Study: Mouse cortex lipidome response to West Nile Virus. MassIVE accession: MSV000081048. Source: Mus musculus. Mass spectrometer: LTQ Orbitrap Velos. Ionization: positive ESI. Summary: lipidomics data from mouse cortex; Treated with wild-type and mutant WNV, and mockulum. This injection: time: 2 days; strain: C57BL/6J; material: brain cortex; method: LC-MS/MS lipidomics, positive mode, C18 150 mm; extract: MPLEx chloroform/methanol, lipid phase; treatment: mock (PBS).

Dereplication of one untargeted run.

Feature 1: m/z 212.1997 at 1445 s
93.0698 3 C7H9+ (loss of C6H17NO)
95.0854 14 C7H11+ (loss of C6H15NO)
97.0647 7 C6H9O+ (loss of C7H17N)
97.1010 23 C7H13+ (loss of C6H13NO)
100.0755 11 C5H10NO+ (loss of C8H16)
107.0854 8 C8H11+ (loss of C5H15NO)
109.1010 7 C8H13+ (loss of C5H13NO)
111.0802 9 C7H11O+ (loss of C6H15N)
111.1166 9 C8H15+ (loss of C5H11NO)
114.0911 17 C6H12NO+ (loss of C7H14)
121.1010 15
123.1166 4 C9H15+ (loss of C4H11NO)
125.0958 9 C8H13O+ (loss of C5H13N)
128.1067 12 C7H14NO+ (loss of C6H12)
135.1165 10 C10H15+ (loss of C3H11NO)
137.1320 3 C10H17+ (loss of C3H9NO)
139.1114 7 C9H15O+ (loss of C4H11N)
142.1223 8 C8H16NO+ (loss of C5H10)
149.1323 3 C11H17+ (loss of C2H9NO)
153.1270 3 C10H17O+ (loss of C3H9N)
153.1634 3 C11H21+ (loss of C2H5NO)
156.1379 5 C9H18NO+ (loss of C4H8)
170.1536 2
170.1898 3 C11H24N+ (loss of C2H2O)
177.1634 54 C13H21+ (loss of H2O + NH3)
194.1900 2
195.1739 35 C13H23O+ (loss of NH3)
212.2003 100 precursor
ID: Composition C13H26NO+; not identified further. Estimated probability 0.99.

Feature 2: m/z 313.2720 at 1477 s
95.0854 11 C7H11+
97.1010 4 C7H13+
101.0597 1 C5H9O2+
103.0751 2 C5H11O2+
109.1009 8 C8H13+
111.1167 1 C8H15+
117.0906 1 C6H13O2+ (loss of C13H24O)
123.1165 5 C9H15+ (loss of C10H22O3)
125.1318 1 C9H17+ (loss of C10H20O3)
131.1066 1 C7H15O2+ (loss of C12H22O)
137.1322 2 C10H17+ (loss of C9H20O3)
151.1477 1 C11H19+ (loss of C8H18O3)
165.1632 1 C12H21+ (loss of C7H16O3)
187.1689 1 C11H23O2+ (loss of C8H14O)
221.2256 1 C16H29+ (loss of C3H8O3)
239.2363 5 C16H31O+ (loss of C3H6O2)
257.2467 13 C16H33O2+ (loss of C3H4O)
295.2732 2
313.2727 100 precursor
ID: Composition C19H37O3+; not identified further. Estimated probability 1.00.

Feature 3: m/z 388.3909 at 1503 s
91.0541 16 C7H7+
106.9043 1
119.0853 5 C9H11+
132.1017 2
268.2992 1
283.2640 1
296.3304 28 C20H42N+ (loss of C7H8)
372.3236 1
388.3928 100 precursor
ID: [M]+ of C27H50N: N-Benzyldimethylstearyl ammonium, CCCCCCCCCCCCCCCCCC[N+](C)(C)Cc1ccccc1, or an isomer much like it. Estimated probability 0.96.
Ranked candidates for C27H50N [M]+: N-Benzyldimethylstearyl ammonium, CCCCCCCCCCCCCCCCCC[N+](C)(C)Cc1ccccc1 (0.96); something else (0.04)

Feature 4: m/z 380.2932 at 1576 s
212.1064 5 C14H14NO+ (loss of C12H24)
268.1688 25 C18H22NO+ (loss of C8H16)
324.2313 18 C22H30NO+ (loss of C4H8)
380.2938 100 precursor
ID: Ion C26H38NO+, likely [M+H]+ of C26H37NO; structure open. Estimated probability 0.92.
Ranked candidates for C26H37NO [M+H]+: 2-phenyl-N-(2,4,6-tritert-butylphenyl)acetamide, CC(C)(C)c1cc(C(C)(C)C)c(NC(=O)Cc2ccccc2)c(C(C)(C)C)c1 (0.22); Cc1ccc(C(=O)Nc2c(C(C)(C)C)cc(C(C)(C)C)cc2C(C)(C)C)cc1 (in silico) (0.04); something else (0.74)

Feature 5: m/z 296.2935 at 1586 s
95.0854 10 C7H11+
97.0647 4 C6H9O+ (loss of C13H29N)
97.1010 14 C7H13+ (loss of C12H25NO)
100.0755 6 C5H10NO+ (loss of C14H28)
107.0854 4 C8H11+ (loss of C11H27NO)
109.1010 9 C8H13+ (loss of C11H25NO)
111.0802 5 C7H11O+ (loss of C12H27N)
111.1167 10 C8H15+ (loss of C11H23NO)
114.0911 12 C6H12NO+ (loss of C13H26)
121.1009 9 C9H13+ (loss of C10H25NO)
123.1166 7 C9H15+ (loss of C10H23NO)
125.0958 5 C8H13O+ (loss of C11H25N)
125.1322 4 C9H17+ (loss of C10H21NO)
128.1067 10 C7H14NO+ (loss of C12H24)
135.1165 12 C10H15+ (loss of C9H23NO)
137.1323 3 C10H17+ (loss of C9H21NO)
139.1114 5 C9H15O+ (loss of C10H23N)
142.1223 7 C8H16NO+ (loss of C11H22)
149.1321 12 C11H17+ (loss of C8H21NO)
153.1271 5 C10H17O+ (loss of C9H21N)
156.1380 6 C9H18NO+ (loss of C10H20)
163.1478 8
167.1426 3 C11H19O+ (loss of C8H19N)
170.1536 5 C10H20NO+ (loss of C9H18)
177.1634 5
184.1690 5 C11H22NO+ (loss of C8H16)
191.1789 4
198.1848 4 C12H24NO+ (loss of C7H14)
205.1946 3
212.2003 4 C13H26NO+ (loss of C6H12)
226.2160 4 C14H28NO+ (loss of C5H10)
240.2315 3 C15H30NO+ (loss of C4H8)
261.2570 32 C19H33+ (loss of H2O + NH3)
279.2318 4
279.2676 32 C19H35O+ (loss of NH3)
296.2942 100 precursor
ID: Composition C19H38NO+; not identified further. Estimated probability 0.99.

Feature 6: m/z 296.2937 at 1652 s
95.0854 8 C7H11+
97.0647 3 C6H9O+ (loss of C13H29N)
97.1010 9 C7H13+ (loss of C12H25NO)
100.0756 4 C5H10NO+ (loss of C14H28)
107.0852 3 C8H11+ (loss of C11H27NO)
109.1010 8 C8H13+ (loss of C11H25NO)
111.0802 4 C7H11O+ (loss of C12H27N)
111.1166 7 C8H15+ (loss of C11H23NO)
114.0910 7 C6H12NO+ (loss of C13H26)
121.1008 7 C9H13+ (loss of C10H25NO)
123.1165 5 C9H15+ (loss of C10H23NO)
125.0957 3 C8H13O+ (loss of C11H25N)
125.1320 3 C9H17+ (loss of C10H21NO)
128.1066 6 C7H14NO+ (loss of C12H24)
135.1165 9 C10H15+ (loss of C9H23NO)
137.1320 2 C10H17+ (loss of C9H21NO)
139.1114 3 C9H15O+ (loss of C10H23N)
142.1222 5 C8H16NO+ (loss of C11H22)
149.1321 8 C11H17+ (loss of C8H21NO)
153.1270 4 C10H17O+ (loss of C9H21N)
156.1380 3 C9H18NO+ (loss of C10H20)
163.1476 5
167.1427 2 C11H19O+ (loss of C8H19N)
170.1535 3 C10H20NO+ (loss of C9H18)
177.1635 4
184.1693 3 C11H22NO+ (loss of C8H16)
191.1787 3
198.1848 3 C12H24NO+ (loss of C7H14)
212.2003 3 C13H26NO+ (loss of C6H12)
226.2157 3 C14H28NO+ (loss of C5H10)
233.2254 2 C17H29+ (loss of C2H9NO)
261.2199 3
261.2569 22 C19H33+ (loss of H2O + NH3)
279.2312 9
279.2674 22 C19H35O+ (loss of NH3)
296.2940 100 precursor
ID: Composition C19H38NO+; not identified further. Estimated probability 0.99.

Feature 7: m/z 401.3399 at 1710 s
95.0854 11 C7H11+
109.1009 4 C8H13+
123.1165 3
135.1165 3
157.1008 4 C12H13+
175.1113 15 C12H15O+
177.1269 6 C12H17O+
207.2100 4 C15H27+ (loss of C12H18O2)
315.2673 3
355.3349 3
365.3195 10 C27H41+ (loss of 2 H2O)
383.3297 100 C27H43O+ (loss of H2O)
401.3401 42 precursor
ID: Composition C27H45O2+; not identified further. Estimated probability 1.00.

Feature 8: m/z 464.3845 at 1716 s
124.9996 61 C2H6O4P+
184.0729 57 C5H15NO4P+
464.3855 100 precursor
ID: Composition C25H55NO4P+; not identified further. Estimated probability 0.96.

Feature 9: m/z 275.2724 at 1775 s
93.0698 3 C7H9+ (loss of C13H26)
95.0854 6 C7H11+ (loss of C13H24)
97.1011 1 C7H13+ (loss of C13H22)
107.0854 4 C8H11+ (loss of C12H24)
109.1010 5 C8H13+ (loss of C12H22)
111.1167 1 C8H15+ (loss of C12H20)
121.1010 12 C9H13+ (loss of C11H22)
123.1166 3 C9H15+ (loss of C11H20)
128.9534 1
135.1166 19 C10H15+ (loss of C10H20)
137.1322 2 C10H17+ (loss of C10H18)
149.1322 14 C11H17+ (loss of C9H18)
151.1478 1 C11H19+ (loss of C9H16)
163.1477 9 C12H19+ (loss of C8H16)
165.1634 1 C12H21+ (loss of C8H14)
177.1634 6 C13H21+ (loss of C7H14)
179.1790 1 C13H23+ (loss of C7H12)
191.1790 4 C14H23+ (loss of C6H12)
193.1947 2 C14H25+ (loss of C6H10)
205.1947 4 C15H25+ (loss of C5H10)
207.2102 1
219.2102 4 C16H27+ (loss of C4H8)
233.2258 2 C17H29+ (loss of C3H6)
275.2728 100 precursor
ID: Composition C20H35+; not identified further. Estimated probability 1.00.

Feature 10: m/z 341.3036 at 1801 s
95.0854 11 C7H11+
97.1011 6 C7H13+
103.0752 1 C5H11O2+
109.1010 8 C8H13+
111.1167 3 C8H15+
117.0908 1 C6H13O2+
123.1166 5 C9H15+
125.1323 1 C9H17+
135.1167 1 C10H15+
137.1322 2 C10H17+
151.1478 1 C11H19+ (loss of C10H22O3)
159.1376 1 C9H19O2+ (loss of C12H22O)
249.2572 1 C18H33+ (loss of C3H8O3)
267.2678 3 C18H35O+ (loss of C3H6O2)
285.2782 11 C18H37O2+ (loss of C3H4O)
341.3041 100 precursor
ID: Composition C21H41O3+; not identified further. Likely class: Glycerolipids. Estimated probability 1.00.

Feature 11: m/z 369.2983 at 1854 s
95.0854 7 C7H11+
109.1009 7 C8H13+
121.1009 4
123.1166 5 C9H15+
135.1165 5 C10H15+
137.1318 3
139.1114 4 C9H15O+
149.1320 4
153.1268 5 C10H17O+
163.1478 4
167.1427 4
181.1582 4 C12H21O+ (loss of C10H20O3)
233.2255 14 C17H29+ (loss of C5H12O4)
251.2362 21 C17H31O+ (loss of C5H10O3)
261.2206 7
269.2462 3
277.2151 3
279.2310 21 C18H31O2+ (loss of C4H10O2)
297.2414 64 C18H33O3+ (loss of C4H8O)
315.2520 100 C18H35O4+ (loss of C4H6)
327.0771 20
333.2781 3
351.2882 21 C22H39O3+ (loss of H2O)
369.2986 88 precursor
ID: Composition C22H41O4+; not identified further. Estimated probability 0.92.
Ranked candidates: 1,6-dioxacyclotetracosane-7,24-dione, O=C1CCCCCCCCCCCCCCCCC(=O)OCCCCO1 as [M+H]+ (0.25); O=C(O)CCCCCCCCCCCCCCCCC(=O)OCCCCO as [M+H-H2O]+ (in silico) (0.04); something else (0.71)

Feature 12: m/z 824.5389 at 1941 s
91.0540 11 C7H7+
93.0696 7 C7H9+
95.0489 5 C6H7O+
95.0855 6 C7H11+
105.0698 9 C8H9+
107.0485 6 C7H7O+
107.0851 5 C8H11+
109.0647 8 C7H9O+
117.0693 10 C9H9+
119.0851 8 C9H11+
129.0697 9 C10H9+
131.0851 10 C10H11+
133.1014 6 C10H13+
143.0851 5 C11H11+
145.1005 8 C11H13+
147.0800 16 C10H11O+
149.0954 5 C10H13O+
155.0847 5 C12H11+
157.1001 10 C12H13+
159.1156 5 C12H15+
161.0954 5 C11H13O+
169.1007 7 C13H13+
171.1158 9 C13H15+
173.0946 5
175.1115 6 C12H15O+
184.0727 100 C5H15NO4P+
187.1117 5 C13H15O+
199.1107 6 C14H15O+
213.1266 5 C15H17O+
289.1818 5
294.3145 99 C20H40N+
312.3252 15 C20H42NO+
317.1752 10 C19H25O4+
392.2911 80 C20H43NO4P+
397.2359 13
415.2480 9 C25H35O5+
ID: Composition C45H79NO10P+; not identified further. Estimated probability 0.92.

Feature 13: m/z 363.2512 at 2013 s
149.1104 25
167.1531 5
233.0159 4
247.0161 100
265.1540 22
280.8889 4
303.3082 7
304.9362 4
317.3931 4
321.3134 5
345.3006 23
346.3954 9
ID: Unknown.

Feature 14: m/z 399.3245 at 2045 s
95.0854 25 C7H11+
97.1009 14 C7H13+
109.1009 18 C8H13+
111.0438 10 C6H7O2+
111.1166 14 C8H15+
121.0645 27 C8H9O+
121.1006 12 C9H13+
123.1164 11 C9H15+
135.1164 19 C10H15+
137.0594 9 C8H9O2+
145.1007 9 C11H13+
147.0799 18 C10H11O+
149.1320 10 C11H17+
159.0800 13 C11H11O+
159.1164 8 C12H15+
161.0955 12 C11H13O+
173.0955 30 C12H13O+
175.1110 13 C12H15O+
187.1111 14 C13H15O+
199.0726 11
201.1269 11 C14H17O+ (loss of C13H26O)
215.1423 10 C15H19O+ (loss of C12H24O)
227.1427 8 C16H19O+ (loss of C11H24O)
229.1584 8 C16H21O+ (loss of C11H22O)
245.1531 9 C16H21O2+ (loss of C11H22)
247.2410 27 C18H31+ (loss of C9H12O2)
255.1740 12 C18H23O+ (loss of C9H20O)
269.1889 19 C19H25O+ (loss of C8H18O)
339.3023 9 C25H39+ (loss of C2H4O2)
341.2825 10 C24H37O+ (loss of C3H6O)
353.3190 11 C26H41+ (loss of CH2O2)
357.3142 10 C25H41O+ (loss of C2H2O)
363.3031 11 C27H39+ (loss of 2 H2O)
371.3283 8 C26H43O+ (loss of CO)
381.3141 74 C27H41O+ (loss of H2O)
399.3251 100 precursor
ID: Best ion formula, uncertain: C27H43O2+. Estimated probability 0.78.

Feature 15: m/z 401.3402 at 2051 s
95.0854 9 C7H11+
109.1009 6 C8H13+
111.1167 3
123.1165 4
133.1008 3
145.1007 4
149.0957 4
149.1320 3
159.1165 4
175.1114 10 C12H15O+
177.1272 4 C12H17O+
189.1268 6 C13H17O+
203.1424 6 C14H19O+ (loss of C13H26O)
204.0569 3
205.1944 3
215.1428 4 C15H19O+ (loss of C12H26O)
217.1581 6 C15H21O+ (loss of C12H24O)
229.1580 6 C16H21O+ (loss of C11H24O)
243.1740 3
247.2414 4 C18H31+ (loss of C9H14O2)
253.1940 4
257.1890 7 C18H25O+ (loss of C9H20O)
271.2052 8 C19H27O+ (loss of C8H18O)
325.2883 6 C24H37+ (loss of C3H8O2)
329.2830 7 C23H37O+ (loss of C4H8O)
343.2993 4
355.3351 9 C26H43+ (loss of CH2O2)
365.3194 24 C27H41+ (loss of 2 H2O)
383.3297 97 C27H43O+ (loss of H2O)
401.3401 100 precursor
ID: Composition C27H45O2+; not identified further. Estimated probability 1.00.

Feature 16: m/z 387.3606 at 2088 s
91.0540 13 C7H7+
92.0575 7
93.0698 18 C7H9+
94.0730 7
95.0853 26 C7H11+
97.0648 6 C6H9O+
105.0698 11 C8H9+
107.0853 16 C8H11+
109.1010 22 C8H13+
111.1167 7 C8H15+
119.0853 14 C9H11+
121.1009 15 C9H13+
123.1165 12 C9H15+
131.0852 8 C10H11+
132.0884 6
133.1008 13 C10H13+
135.1166 14 C10H15+
137.1315 6 C10H17+
145.1010 7 C11H13+
147.1166 10 C11H15+
149.1318 11 C11H17+
159.1168 7 C12H15+
161.1323 12 C12H17+
163.1479 11 C12H19+
175.1478 12 C13H19+
179.1429 7 C12H19O+
189.1644 6
219.2103 9 C16H27+ (loss of C11H20O)
233.1892 7 C16H25O+ (loss of C11H22)
233.2261 7 C17H29+ (loss of C10H18O)
259.2413 11 C19H31+ (loss of C8H16O)
273.2562 7 C20H33+ (loss of C7H14O)
275.2370 10 C19H31O+ (loss of C8H16)
287.2731 18 C21H35+ (loss of C6H12O)
369.3502 9 C27H45+ (loss of H2O)
387.3607 100 precursor
ID: Ion C27H47O+, likely [M+H]+ of C27H46O; structure open. Likely class: Steroids and steroid derivatives. Estimated probability 0.83.
Ranked candidates for C27H46O [M+H]+: CC(C)CCCC(C)C1CCC2C3CCC4CC(O)CCC4(C)C3=CCC12C (0.11); something else (0.89)

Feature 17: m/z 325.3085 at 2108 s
95.0853 15 C7H11+
97.1010 9 C7H13+
103.0752 3
109.1009 11 C8H13+
111.1165 4 C8H15+
123.1165 9 C9H15+
137.1322 4
151.1479 3
253.2518 19 C17H33O+ (loss of C4H8O)
271.2623 100 C17H35O2+ (loss of C4H6)
325.3047 90
ID: Composition C21H41O2+; not identified further. Estimated probability 0.94.
Ranked candidates: cyclobutyl heptadecanoate, CCCCCCCCCCCCCCCCC(=O)OC1CCC1 as [M+H]+ (0.18); CCCCCCCCCCCCCCCCC(=O)OC(C)C(C)O as [M+H-H2O]+ (0.03); something else (0.79)

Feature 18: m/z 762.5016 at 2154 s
91.0540 6 C7H7+
93.0697 4 C7H9+
95.0854 6 C7H11+
105.0696 6 C8H9+
107.0854 3
109.1009 3
117.0695 4 C9H9+
119.0852 5 C9H11+
129.0694 4
131.0852 8 C10H11+
133.1008 4
142.1221 16 C8H16NO+
143.0850 6 C11H11+
145.1010 4 C11H13+
155.0848 3
157.1008 4
169.1006 4 C13H13+
171.1163 5 C13H15+
184.0728 100 C5H15NO4P+
185.0764 7
199.1472 3
211.1473 3
313.2725 16 C19H37O3+
365.2461 6 C25H33O2+
621.4861 25 C41H65O4+ (loss of C2H8NO4P)
ID: Composition C43H73NO8P+; not identified further. Estimated probability 0.96.
